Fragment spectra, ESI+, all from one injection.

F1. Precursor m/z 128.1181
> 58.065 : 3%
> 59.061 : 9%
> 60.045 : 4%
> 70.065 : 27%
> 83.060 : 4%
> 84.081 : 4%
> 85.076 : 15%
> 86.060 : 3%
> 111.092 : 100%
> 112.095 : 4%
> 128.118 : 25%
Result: The ion is C6H14N3+. Confidence 1.00. RT 10.5 min.
Ranked candidates for C6H13N3 [M+H]+: 0.10 2-(2-methyl-4,5-dihydroimidazol-1-yl)ethanamine, CC1=NCCN1CCN; 0.90 none of these
Assigned peaks: 128.118 precursor; 111.092 C6H11N2+ loss of NH3; 85.076 C4H9N2+ loss of C2H5N; 83.060 C4H7N2+ loss of C2H7N; 70.065 C4H8N+ loss of C2H6N2; 59.061 C2H7N2+ loss of C4H7N

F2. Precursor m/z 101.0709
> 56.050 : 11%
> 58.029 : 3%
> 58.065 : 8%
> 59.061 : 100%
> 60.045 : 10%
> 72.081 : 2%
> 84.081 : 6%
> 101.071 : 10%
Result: C4H9N2O+; most likely C4H8N2O as [M+H]+. No structure assigned. Confidence 0.81. RT 10.5 min.
Assigned peaks: 101.071 precursor; 60.045 C2H6NO+ loss of C2H3N; 59.061 C2H7N2+ loss of C2H2O; 58.065 C3H8N+ loss of HNCO; 56.050 C3H6N+ loss of CH3NO

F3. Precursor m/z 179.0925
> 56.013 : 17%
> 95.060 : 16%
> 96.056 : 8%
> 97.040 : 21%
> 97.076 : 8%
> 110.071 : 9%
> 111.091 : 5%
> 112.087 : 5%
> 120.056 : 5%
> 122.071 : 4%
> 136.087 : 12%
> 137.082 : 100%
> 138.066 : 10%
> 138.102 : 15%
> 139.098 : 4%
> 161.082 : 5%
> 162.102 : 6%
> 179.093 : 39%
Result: The ion is C8H11N4O+. Confidence 0.97. RT 10.5 min.
Assigned peaks: 179.093 precursor; 161.082 C8H9N4+ loss of H2O; 138.066 C6H8N3O+ loss of C2H3N; 137.082 C6H9N4+ loss of C2H2O; 136.087 C7H10N3+ loss of HNCO; 122.071 C6H8N3+ loss of C2H3NO; 120.056 C6H6N3+ loss of C2H5NO; 112.087 C5H10N3+ loss of C3HNO; 111.091 C6H11N2+ loss of C2N2O; 110.071 C5H8N3+ loss of C3H3NO; 97.076 C5H9N2+ loss of C3H2N2O; 97.040 C4H5N2O+ loss of C4H6N2; 96.056 C4H6N3+ loss of C4H5NO; 95.060 C5H7N2+ loss of C3H4N2O; 56.013 C2H2NO+ loss of C6H9N3

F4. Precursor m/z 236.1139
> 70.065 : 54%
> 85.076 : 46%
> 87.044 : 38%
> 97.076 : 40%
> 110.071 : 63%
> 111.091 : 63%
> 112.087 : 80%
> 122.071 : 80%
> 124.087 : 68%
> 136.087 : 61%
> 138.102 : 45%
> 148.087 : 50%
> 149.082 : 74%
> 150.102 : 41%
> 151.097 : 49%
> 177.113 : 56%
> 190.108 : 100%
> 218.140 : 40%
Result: Precursor ion composition C10H14N5O2+; no structure assigned. RT 10.5 min.
Assigned peaks: 190.108 C9H12N5+ loss of CH2O2; 151.097 C7H11N4+ loss of C3H3NO2; 150.102 C8H12N3+ loss of C2H2N2O2; 149.082 C7H9N4+ loss of C3H5NO2; 148.087 C8H10N3+ loss of C2H4N2O2; 138.102 C7H12N3+ loss of C3H2N2O2; 136.087 C7H10N3+ loss of C3H4N2O2; 124.087 C6H10N3+ loss of C4H4N2O2; 122.071 C6H8N3+ loss of C4H6N2O2; 112.087 C5H10N3+ loss of C5H4N2O2; 111.091 C6H11N2+ loss of C4H3N3O2; 110.071 C5H8N3+ loss of C5H6N2O2; 97.076 C5H9N2+ loss of C5H5N3O2; 87.044 C4H7O2+ loss of C6H7N5; 85.076 C4H9N2+ loss of C6H5N3O2; 70.065 C4H8N+ loss of C6H6N4O2

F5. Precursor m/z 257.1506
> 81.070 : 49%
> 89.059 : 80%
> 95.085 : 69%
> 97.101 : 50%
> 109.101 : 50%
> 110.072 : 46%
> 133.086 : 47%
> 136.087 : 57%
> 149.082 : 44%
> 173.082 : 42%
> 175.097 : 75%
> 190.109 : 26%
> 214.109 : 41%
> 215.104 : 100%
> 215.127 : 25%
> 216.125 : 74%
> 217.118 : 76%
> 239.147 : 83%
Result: The ion is C13H17N6+. This ion alone may not settle the call. Confidence 0.92. RT 10.5 min.
Assigned peaks: 215.104 C10H11N6+ loss of C3H6; 214.109 C11H12N5+ loss of C2H5N; 190.109 C9H12N5+ loss of C4H5N; 175.097 C9H11N4+ loss of C4H6N2; 173.082 C9H9N4+ loss of C4H8N2; 149.082 C7H9N4+ loss of C6H8N2; 136.087 C7H10N3+ loss of C6H7N3; 110.072 C5H8N3+ loss of C8H9N3; 109.101 C8H13+ loss of C5H4N6; 97.101 C7H13+ loss of C6H4N6; 95.085 C7H11+ loss of C6H6N6; 81.070 C6H9+ loss of C7H8N6

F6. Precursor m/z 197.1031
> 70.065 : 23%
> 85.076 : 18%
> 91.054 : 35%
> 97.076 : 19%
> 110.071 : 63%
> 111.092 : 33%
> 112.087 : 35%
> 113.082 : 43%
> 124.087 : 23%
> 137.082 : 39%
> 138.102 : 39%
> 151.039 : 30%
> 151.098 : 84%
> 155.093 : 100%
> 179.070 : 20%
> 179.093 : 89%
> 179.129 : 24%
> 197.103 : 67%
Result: The ion is C8H13N4O2+. Confidence 0.97. RT 10.5 min.
Assigned peaks: 197.103 precursor; 179.093 C8H11N4O+ loss of H2O; 155.093 C6H11N4O+ loss of C2H2O; 151.098 C7H11N4+ loss of CH2O2; 138.102 C7H12N3+ loss of CHNO2; 137.082 C6H9N4+ loss of C2H4O2; 124.087 C6H10N3+ loss of C2H3NO2; 113.082 C4H9N4+ loss of C4H4O2; 112.087 C5H10N3+ loss of C3H3NO2; 111.092 C6H11N2+ loss of C2H2N2O2; 110.071 C5H8N3+ loss of C3H5NO2; 97.076 C5H9N2+ loss of C3H4N2O2; 85.076 C4H9N2+ loss of C4H4N2O2; 70.065 C4H8N+ loss of C4H5N3O2

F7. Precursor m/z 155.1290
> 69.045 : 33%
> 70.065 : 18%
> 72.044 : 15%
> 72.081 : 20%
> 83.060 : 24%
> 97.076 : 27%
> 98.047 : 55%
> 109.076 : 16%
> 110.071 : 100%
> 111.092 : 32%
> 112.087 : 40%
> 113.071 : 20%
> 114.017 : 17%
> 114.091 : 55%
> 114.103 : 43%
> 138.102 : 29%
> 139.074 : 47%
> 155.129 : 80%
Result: The ion is C7H15N4+. Confidence 0.99. RT 10.6 min.
Assigned peaks: 155.129 precursor; 138.102 C7H12N3+ loss of NH3; 114.103 C5H12N3+ loss of C2H3N; 112.087 C5H10N3+ loss of C2H5N; 111.092 C6H11N2+ loss of CH4N2; 110.071 C5H8N3+ loss of C2H7N; 109.076 C6H9N2+ loss of CH6N2; 97.076 C5H9N2+ loss of C2H6N2; 83.060 C4H7N2+ loss of C3H8N2; 72.081 C4H10N+ loss of C3H5N3; 70.065 C4H8N+ loss of C3H7N3; 69.045 C3H5N2+ loss of C4H10N2

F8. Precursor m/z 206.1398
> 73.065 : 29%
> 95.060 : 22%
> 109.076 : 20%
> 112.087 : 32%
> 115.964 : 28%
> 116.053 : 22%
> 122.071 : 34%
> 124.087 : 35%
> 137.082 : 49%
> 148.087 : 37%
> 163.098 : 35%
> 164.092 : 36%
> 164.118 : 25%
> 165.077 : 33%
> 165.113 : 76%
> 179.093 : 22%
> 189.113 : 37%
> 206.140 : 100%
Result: Best ion formula, uncertain: C10H16N5+. Confidence 0.88. RT 10.7 min.
Assigned peaks: 206.140 precursor; 189.113 C10H13N4+ loss of NH3; 165.113 C8H13N4+ loss of C2H3N; 164.118 C9H14N3+ loss of CH2N2; 164.092 C7H10N5+ loss of C3H6; 163.098 C8H11N4+ loss of C2H5N; 148.087 C8H10N3+ loss of C2H6N2; 137.082 C6H9N4+ loss of C4H7N; 124.087 C6H10N3+ loss of C4H6N2; 122.071 C6H8N3+ loss of C4H8N2; 112.087 C5H10N3+ loss of C5H6N2; 109.076 C6H9N2+ loss of C4H7N3; 95.060 C5H7N2+ loss of C5H9N3

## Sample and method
Source given for the study: built environment
Mass spectrometer: Q Exactive
Preparation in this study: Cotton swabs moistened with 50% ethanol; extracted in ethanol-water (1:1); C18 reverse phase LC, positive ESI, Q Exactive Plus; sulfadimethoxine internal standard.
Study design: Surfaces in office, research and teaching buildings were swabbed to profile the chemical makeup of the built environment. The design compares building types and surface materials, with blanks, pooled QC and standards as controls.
Setting: research building
Method: C18 positive ESI Q Exactive Plus
Material: wood surface swab
Surface location: stair_handrail
Extract: 50% ethanol
Title: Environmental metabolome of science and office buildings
